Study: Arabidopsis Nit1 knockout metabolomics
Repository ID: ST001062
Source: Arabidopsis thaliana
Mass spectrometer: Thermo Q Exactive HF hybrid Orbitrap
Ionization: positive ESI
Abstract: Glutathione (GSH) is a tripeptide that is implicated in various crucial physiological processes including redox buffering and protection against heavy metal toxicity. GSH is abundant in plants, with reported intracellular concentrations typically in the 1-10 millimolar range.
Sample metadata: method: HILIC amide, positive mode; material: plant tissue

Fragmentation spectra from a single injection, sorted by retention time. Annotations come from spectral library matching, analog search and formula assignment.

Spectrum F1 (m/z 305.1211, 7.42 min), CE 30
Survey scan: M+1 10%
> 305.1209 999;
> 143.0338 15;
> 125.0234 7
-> Ion C11H22NaO8+, likely [M+Na]+ of C11H22O8; structure open. This ion alone may not settle the call. Confidence 0.92.
Peak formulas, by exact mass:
305.1209 C11H22NaO8+ (precursor)
143.0338 C6H7O4+
125.0234 C6H5O3+

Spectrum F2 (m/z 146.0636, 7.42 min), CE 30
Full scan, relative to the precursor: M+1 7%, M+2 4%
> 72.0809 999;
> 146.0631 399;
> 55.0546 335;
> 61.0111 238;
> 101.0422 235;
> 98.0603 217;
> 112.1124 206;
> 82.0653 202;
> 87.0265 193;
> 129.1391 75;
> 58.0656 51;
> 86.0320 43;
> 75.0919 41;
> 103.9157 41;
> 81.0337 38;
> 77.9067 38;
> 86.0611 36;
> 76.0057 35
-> Ion formula C6H12NOS+; adduct and structure open. Confidence 1.00.
Peak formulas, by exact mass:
146.0631 C6H12NOS+ (precursor)
101.0422 C5H9S+
98.0603 C5H8NO+
87.0265 C4H7S+
82.0653 C5H8N+
72.0809 C4H10N+
61.0111 C2H5S+
58.0656 C3H8N+
55.0546 C4H7+

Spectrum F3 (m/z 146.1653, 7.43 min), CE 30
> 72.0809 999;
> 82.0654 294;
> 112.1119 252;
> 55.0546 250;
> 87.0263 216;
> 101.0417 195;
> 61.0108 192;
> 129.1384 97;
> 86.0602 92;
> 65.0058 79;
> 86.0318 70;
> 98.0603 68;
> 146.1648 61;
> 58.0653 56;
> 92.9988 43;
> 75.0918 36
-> [M+H]+ of C7H19N3: spermidine, NCCCCNCCCN, or an isomer much like it. Likely class: Organonitrogen compounds. Confidence 0.90.
Peak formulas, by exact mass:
146.1648 C7H20N3+ (precursor)
129.1384 C7H17N2+
72.0809 C4H10N+
58.0653 C3H8N+
55.0546 C4H7+
Possible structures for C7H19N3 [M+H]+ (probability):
spermidine, NCCCCNCCCN: 0.45
something else: 0.55

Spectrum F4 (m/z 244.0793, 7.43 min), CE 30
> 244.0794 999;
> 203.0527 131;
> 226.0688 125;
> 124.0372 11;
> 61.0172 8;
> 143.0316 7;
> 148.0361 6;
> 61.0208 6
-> Ion C8H15NNaO6+, likely [M+Na]+ of C8H15NO6; structure open. Likely class: Organooxygen compounds. Confidence 0.99.
Peak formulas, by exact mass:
244.0794 C8H15NNaO6+ (precursor)
226.0688 C8H13NNaO5+
203.0527 C6H12NaO6+
143.0316 C4H8NaO4+
124.0372 C4H7NNaO2+
Possible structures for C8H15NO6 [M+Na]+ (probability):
N#CCC(O)C(O)C(O)C(O)C(O)CO (in silico): 0.15
N-Acetyl-D-Mannosamine, CC(=O)NC(C=O)C(O)C(O)C(O)CO: 0.13
N-acetylglucosamine, CC(=O)NC1C(O)OC(CO)C(O)C1O: 0.06
something else: 0.66

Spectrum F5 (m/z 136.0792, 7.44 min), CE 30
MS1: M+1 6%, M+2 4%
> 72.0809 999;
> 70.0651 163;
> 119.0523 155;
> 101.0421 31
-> Ion C5H14NOS+, likely [M+H]+ of C5H13NOS; structure open. Confidence 0.99.
Peak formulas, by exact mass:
119.0523 C5H11OS+
72.0809 C4H10N+
70.0651 C4H8N+
Possible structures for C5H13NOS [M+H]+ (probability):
4-methylsulfinylbutan-1-amine, CS(=O)CCCCN: 0.30
something else: 0.70

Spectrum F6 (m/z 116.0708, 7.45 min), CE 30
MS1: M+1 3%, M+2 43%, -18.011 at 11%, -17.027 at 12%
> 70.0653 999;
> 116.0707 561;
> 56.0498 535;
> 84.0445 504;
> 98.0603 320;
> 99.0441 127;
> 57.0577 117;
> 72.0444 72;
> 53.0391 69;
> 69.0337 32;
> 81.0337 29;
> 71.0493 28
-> Ion formula C5H10NO2+; adduct and structure open. Possibly formed in the source. Confidence 1.00.
Peak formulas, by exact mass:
116.0707 C5H10NO2+ (precursor)
99.0441 C5H7O2+
98.0603 C5H8NO+
84.0445 C4H6NO+
72.0444 C3H6NO+
70.0653 C4H8N+
56.0498 C3H6N+
53.0391 C4H5+

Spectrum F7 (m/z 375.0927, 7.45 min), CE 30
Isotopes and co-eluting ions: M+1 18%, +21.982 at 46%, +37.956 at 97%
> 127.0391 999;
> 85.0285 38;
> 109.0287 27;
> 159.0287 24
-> Ion C15H19O11+, likely [M+H]+ of C15H18O11; structure open. Confidence 0.99.
Peak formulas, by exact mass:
127.0391 C6H7O3+
Possible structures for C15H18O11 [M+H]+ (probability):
Cc1occc(=O)c1OC1OC(COC(=O)CC(=O)O)C(O)C(O)C1O (in silico): 0.20
something else: 0.80

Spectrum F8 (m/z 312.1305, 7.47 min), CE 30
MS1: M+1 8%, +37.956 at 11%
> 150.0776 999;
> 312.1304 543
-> Ion C12H18N5O5+, likely [M+H]+ of C12H17N5O5; structure open. Confidence 0.94.
Peak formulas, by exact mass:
312.1304 C12H18N5O5+ (precursor)
150.0776 C6H8N5+
Possible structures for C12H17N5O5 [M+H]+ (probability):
CNc1ncnc2c1ncn2C1OC(CO)C(O)C(O)C1O: 0.15
something else: 0.85

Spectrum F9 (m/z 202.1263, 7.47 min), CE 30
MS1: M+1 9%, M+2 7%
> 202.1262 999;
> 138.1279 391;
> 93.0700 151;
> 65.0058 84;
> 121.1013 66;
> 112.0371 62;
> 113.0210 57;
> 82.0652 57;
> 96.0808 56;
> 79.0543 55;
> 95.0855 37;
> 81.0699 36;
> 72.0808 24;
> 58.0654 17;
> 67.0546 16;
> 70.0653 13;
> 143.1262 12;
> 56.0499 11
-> Formula C10H19NOS, ion [M+H]+. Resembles 9-methanesulfinylnonanenitrile (CS(=O)CCCCCCCCC#N) but not peak for peak; possibly an isomer. Class: Organosulfur compounds / Sulfoxides.
Peak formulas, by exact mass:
202.1262 C10H20NOS+ (precursor)
138.1279 C9H16N+
121.1013 C9H13+
96.0808 C6H10N+
95.0855 C7H11+
93.0700 C7H9+
82.0652 C5H8N+
81.0699 C6H9+
79.0543 C6H7+

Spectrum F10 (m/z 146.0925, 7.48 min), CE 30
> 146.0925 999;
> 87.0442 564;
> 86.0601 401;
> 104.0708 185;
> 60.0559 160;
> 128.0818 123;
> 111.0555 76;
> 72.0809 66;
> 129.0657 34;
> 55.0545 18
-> Level 2: 4-guanidinobutanoic acid | C5H11N3O2 | [M+H]+ | NC(N)=NCCCC(=O)O. Class: Carboxylic acids and derivatives.
Peak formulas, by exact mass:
146.0925 C5H12N3O2+ (precursor)
129.0657 C5H9N2O2+
128.0818 C5H10N3O+
111.0555 C5H7N2O+
104.0708 C4H10NO2+
87.0442 C4H7O2+ (piece *CCCC(=O)O)
86.0601 C4H8NO+

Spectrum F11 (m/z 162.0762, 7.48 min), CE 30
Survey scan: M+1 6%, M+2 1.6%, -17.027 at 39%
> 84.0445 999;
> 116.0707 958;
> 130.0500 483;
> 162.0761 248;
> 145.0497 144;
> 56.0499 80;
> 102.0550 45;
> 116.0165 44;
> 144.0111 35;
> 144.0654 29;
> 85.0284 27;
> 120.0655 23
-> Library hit: Glutamic acid gamma methyl ester; C6H11NO4; [M+H]+; C(=O)(O)C(N)CCC(=O)OC.
Peak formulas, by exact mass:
162.0761 C6H12NO4+ (precursor)
145.0497 C6H9O4+
144.0654 C6H10NO3+
130.0500 C5H8NO3+
116.0707 C5H10NO2+
102.0550 C4H8NO2+ (piece *CCC(N)C(=O)O)
85.0284 C4H5O2+
84.0445 C4H6NO+
56.0499 C3H6N+

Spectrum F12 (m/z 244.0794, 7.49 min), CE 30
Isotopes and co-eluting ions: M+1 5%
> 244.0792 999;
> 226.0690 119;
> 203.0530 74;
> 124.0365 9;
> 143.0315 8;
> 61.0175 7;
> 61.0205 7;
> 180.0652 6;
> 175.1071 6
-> Ion C8H15NNaO6+, likely [M+Na]+ of C8H15NO6; structure open. Confidence 0.99.
Peak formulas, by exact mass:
244.0792 C8H15NNaO6+ (precursor)
226.0690 C8H13NNaO5+
203.0530 C6H12NaO6+
143.0315 C4H8NaO4+
124.0365 C4H7NNaO2+
Possible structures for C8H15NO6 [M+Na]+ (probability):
N#CCC(O)C(O)C(O)C(O)C(O)CO (in silico): 0.15
N-Acetyl-D-Mannosamine, CC(=O)NC(C=O)C(O)C(O)C(O)CO: 0.13
N-acetylglucosamine, CC(=O)NC1C(O)OC(CO)C(O)C1O: 0.06
something else: 0.66

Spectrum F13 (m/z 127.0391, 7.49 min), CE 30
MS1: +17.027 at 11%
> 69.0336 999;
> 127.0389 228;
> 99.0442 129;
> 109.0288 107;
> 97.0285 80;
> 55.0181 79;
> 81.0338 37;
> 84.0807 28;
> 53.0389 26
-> Ion formula C6H7O3+; adduct and structure open. Confidence 1.00.
Peak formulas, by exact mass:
127.0389 C6H7O3+ (precursor)
109.0288 C6H5O2+
99.0442 C5H7O2+
97.0285 C5H5O2+
69.0336 C4H5O+
55.0181 C3H3O+

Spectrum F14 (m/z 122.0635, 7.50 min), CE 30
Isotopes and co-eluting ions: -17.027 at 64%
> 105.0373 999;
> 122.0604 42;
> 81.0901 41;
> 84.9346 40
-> Ion formula C4H12NOS+; adduct and structure open. Confidence 0.98.
Peak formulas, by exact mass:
105.0373 C4H9OS+

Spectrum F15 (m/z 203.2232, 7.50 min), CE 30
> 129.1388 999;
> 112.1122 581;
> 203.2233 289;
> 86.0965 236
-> Best structure, with high confidence: Spermine, NCCCNCCCCNCCCN (C10H26N4, [M+H]+). Likely class: Organonitrogen compounds. Confidence 1.00.
Peak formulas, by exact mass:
203.2233 C10H27N4+ (precursor)
129.1388 C7H17N2+ (piece *CCCCNCCCN)
86.0965 C5H12N+
Possible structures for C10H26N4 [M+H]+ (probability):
Spermine, NCCCNCCCCNCCCN: 1.00
something else: 0.00

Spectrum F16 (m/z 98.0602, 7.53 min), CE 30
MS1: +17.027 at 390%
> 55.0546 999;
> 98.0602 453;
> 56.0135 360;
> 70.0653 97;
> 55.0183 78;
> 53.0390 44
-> Ion formula C5H8NO+; adduct and structure open. Possibly formed in the source. Confidence 1.00.
Peak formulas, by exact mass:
98.0602 C5H8NO+ (precursor)
70.0653 C4H8N+
56.0135 C2H2NO+
55.0546 C4H7+
55.0183 C3H3O+
53.0390 C4H5+

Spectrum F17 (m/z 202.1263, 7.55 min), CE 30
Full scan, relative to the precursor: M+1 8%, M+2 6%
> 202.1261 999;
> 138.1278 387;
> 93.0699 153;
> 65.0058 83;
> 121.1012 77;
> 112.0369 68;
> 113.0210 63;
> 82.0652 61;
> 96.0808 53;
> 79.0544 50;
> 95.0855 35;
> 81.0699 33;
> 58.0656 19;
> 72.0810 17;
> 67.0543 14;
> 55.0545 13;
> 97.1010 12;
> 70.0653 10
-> Level 3: C10H19NOS | [M+H]+ | 9-methanesulfinylnonanenitrile or isomer | CS(=O)CCCCCCCCC#N.
Peak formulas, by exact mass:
202.1261 C10H20NOS+ (precursor)
138.1278 C9H16N+
121.1012 C9H13+
96.0808 C6H10N+
95.0855 C7H11+
93.0699 C7H9+
82.0652 C5H8N+
81.0699 C6H9+
79.0544 C6H7+

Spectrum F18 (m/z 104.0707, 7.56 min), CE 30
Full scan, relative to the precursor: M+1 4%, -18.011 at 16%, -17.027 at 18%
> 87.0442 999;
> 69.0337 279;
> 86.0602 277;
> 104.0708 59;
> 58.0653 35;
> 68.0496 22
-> Ion formula C4H10NO2+; adduct and structure open. Confidence 1.00.
Peak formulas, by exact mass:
104.0708 C4H10NO2+ (precursor)
87.0442 C4H7O2+
86.0602 C4H8NO+
69.0337 C4H5O+

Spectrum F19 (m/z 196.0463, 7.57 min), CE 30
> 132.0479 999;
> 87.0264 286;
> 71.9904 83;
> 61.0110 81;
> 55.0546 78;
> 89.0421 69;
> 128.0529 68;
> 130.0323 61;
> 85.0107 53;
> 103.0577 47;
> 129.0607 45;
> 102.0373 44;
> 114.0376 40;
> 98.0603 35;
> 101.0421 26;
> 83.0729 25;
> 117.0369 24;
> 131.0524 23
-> Ion C6H14NO2S2+, likely [M+H]+ of C6H13NO2S2; structure open. Confidence 0.97.
Peak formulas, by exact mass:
132.0479 C5H10NOS+
130.0323 C5H8NOS+
128.0529 C6H10NS+
114.0376 C5H8NS+
103.0577 C5H11S+
102.0373 C4H8NS+
89.0421 C4H9S+
87.0264 C4H7S+
85.0107 C4H5S+
71.9904 C2H2NS+
61.0110 C2H5S+
55.0546 C4H7+

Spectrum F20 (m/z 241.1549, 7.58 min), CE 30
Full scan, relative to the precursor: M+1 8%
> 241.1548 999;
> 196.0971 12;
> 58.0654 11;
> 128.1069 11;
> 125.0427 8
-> Ion formula C12H21N2O3+; adduct and structure open. Confidence 0.90.
Peak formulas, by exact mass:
241.1548 C12H21N2O3+ (precursor)
196.0971 C10H14NO3+
128.1069 C7H14NO+
58.0654 C3H8N+

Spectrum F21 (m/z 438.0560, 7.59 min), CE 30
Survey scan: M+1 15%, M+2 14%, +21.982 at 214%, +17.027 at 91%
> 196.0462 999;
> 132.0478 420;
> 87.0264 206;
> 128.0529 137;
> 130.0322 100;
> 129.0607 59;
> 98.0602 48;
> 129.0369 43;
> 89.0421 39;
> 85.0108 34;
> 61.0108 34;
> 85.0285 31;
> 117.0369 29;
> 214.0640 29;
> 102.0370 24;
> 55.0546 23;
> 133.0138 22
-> [M+H]+, C12H23NO10S3, CS(=O)CCCCC(=NOS(=O)(=O)O)SC1OC(CO)C(O)C(O)C1O, Glucoraphanin [level 2].
Peak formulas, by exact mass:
132.0478 C5H10NOS+
130.0322 C5H8NOS+
129.0369 C6H9OS+
128.0529 C6H10NS+
117.0369 C5H9OS+
102.0370 C4H8NS+
98.0602 C5H8NO+
89.0421 C4H9S+
87.0264 C4H7S+
85.0285 C4H5O2+
85.0108 C4H5S+
61.0108 C2H5S+
55.0546 C4H7+

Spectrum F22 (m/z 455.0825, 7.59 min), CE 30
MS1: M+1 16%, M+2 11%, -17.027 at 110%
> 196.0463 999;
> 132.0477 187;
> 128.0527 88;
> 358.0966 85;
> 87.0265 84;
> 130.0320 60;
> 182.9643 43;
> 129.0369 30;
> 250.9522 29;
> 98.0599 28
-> Putatively Glucoraphanin (C12H23NO10S3, [M+NH4]+): CS(=O)CCCCC(=NOS(=O)(=O)O)SC1OC(CO)C(O)C(O)C1O. Belongs to Organooxygen compounds.
Peak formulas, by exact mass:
132.0477 C5H10NOS+
130.0320 C5H8NOS+
129.0369 C6H9OS+
128.0527 C6H10NS+
98.0599 C5H8NO+
87.0265 C4H7S+

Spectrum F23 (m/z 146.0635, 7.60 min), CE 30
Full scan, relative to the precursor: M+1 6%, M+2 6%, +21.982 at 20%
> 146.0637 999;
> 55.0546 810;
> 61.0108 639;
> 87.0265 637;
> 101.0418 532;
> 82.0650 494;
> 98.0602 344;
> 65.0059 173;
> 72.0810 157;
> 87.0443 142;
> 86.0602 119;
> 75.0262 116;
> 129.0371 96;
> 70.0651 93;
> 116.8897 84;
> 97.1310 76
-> Ion formula C6H12NOS+; adduct and structure open. Likely class: Sulfoxides. Confidence 1.00.
Peak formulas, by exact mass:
146.0637 C6H12NOS+ (precursor)
129.0371 C6H9OS+
101.0418 C5H9S+
98.0602 C5H8NO+
87.0265 C4H7S+
86.0602 C4H8NO+
82.0650 C5H8N+
75.0262 C3H7S+
72.0810 C4H10N+
70.0651 C4H8N+
65.0059 CH5OS+
61.0108 C2H5S+
55.0546 C4H7+

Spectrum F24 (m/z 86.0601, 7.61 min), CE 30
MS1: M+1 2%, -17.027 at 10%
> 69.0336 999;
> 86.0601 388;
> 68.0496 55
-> Ion formula C4H8NO+; adduct and structure open. Confidence 1.00.
Peak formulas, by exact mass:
86.0601 C4H8NO+ (precursor)
69.0336 C4H5O+
68.0496 C4H6N+

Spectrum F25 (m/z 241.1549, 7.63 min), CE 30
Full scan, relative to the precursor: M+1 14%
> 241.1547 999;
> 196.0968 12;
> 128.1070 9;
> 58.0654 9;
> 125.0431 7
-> Ion formula C12H21N2O3+; adduct and structure open. Confidence 0.97.
Peak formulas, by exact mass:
241.1547 C12H21N2O3+ (precursor)
196.0968 C10H14NO3+
128.1070 C7H14NO+
58.0654 C3H8N+

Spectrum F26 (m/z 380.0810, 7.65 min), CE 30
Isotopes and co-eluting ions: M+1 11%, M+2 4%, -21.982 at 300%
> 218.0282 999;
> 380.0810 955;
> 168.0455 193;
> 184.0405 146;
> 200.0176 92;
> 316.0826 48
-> Ion C12H23NNaO7S2+, likely [M+Na]+ of C12H23NO7S2; structure open. Likely class: Organooxygen compounds. Confidence 0.99.
Peak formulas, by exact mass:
380.0810 C12H23NNaO7S2+ (precursor)
316.0826 C11H19NNaO6S+
218.0282 C6H13NNaO2S2+
200.0176 C6H11NNaOS2+
184.0405 C6H11NNaO2S+
Possible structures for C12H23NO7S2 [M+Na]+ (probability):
CS(=O)CCCCC(=NO)SC1OC(CO)C(O)C(O)C1O: 0.47
something else: 0.53

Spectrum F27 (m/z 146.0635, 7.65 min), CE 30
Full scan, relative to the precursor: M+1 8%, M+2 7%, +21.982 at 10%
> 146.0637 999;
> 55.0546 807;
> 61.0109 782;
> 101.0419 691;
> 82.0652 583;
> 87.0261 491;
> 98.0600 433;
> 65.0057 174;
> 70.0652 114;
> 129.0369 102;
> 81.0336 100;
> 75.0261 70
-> Ion formula C6H12NOS+; adduct and structure open. Likely class: Sulfoxides. Confidence 1.00.
Peak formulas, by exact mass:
146.0637 C6H12NOS+ (precursor)
129.0369 C6H9OS+
101.0419 C5H9S+
98.0600 C5H8NO+
87.0261 C4H7S+
82.0652 C5H8N+
81.0336 C5H5O+
75.0261 C3H7S+
70.0652 C4H8N+
65.0057 CH5OS+
61.0109 C2H5S+
55.0546 C4H7+

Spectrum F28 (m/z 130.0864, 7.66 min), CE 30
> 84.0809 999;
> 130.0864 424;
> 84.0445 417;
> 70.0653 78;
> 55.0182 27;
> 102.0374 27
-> Ion C6H12NO2+, likely [M+H]+ of C6H11NO2; structure open. Likely class: Carboxylic acids and derivatives. Confidence 0.99.
Peak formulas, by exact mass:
130.0864 C6H12NO2+ (precursor)
84.0809 C5H10N+
84.0445 C4H6NO+
70.0653 C4H8N+
Possible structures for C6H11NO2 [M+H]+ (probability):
Pipecolic acid, O=C(O)C1CCCCN1: 0.35
something else: 0.65

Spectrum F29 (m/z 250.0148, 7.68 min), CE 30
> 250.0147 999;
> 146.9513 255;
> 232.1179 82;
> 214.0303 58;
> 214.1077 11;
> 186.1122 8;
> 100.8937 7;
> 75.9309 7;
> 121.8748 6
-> No confident match or formula.
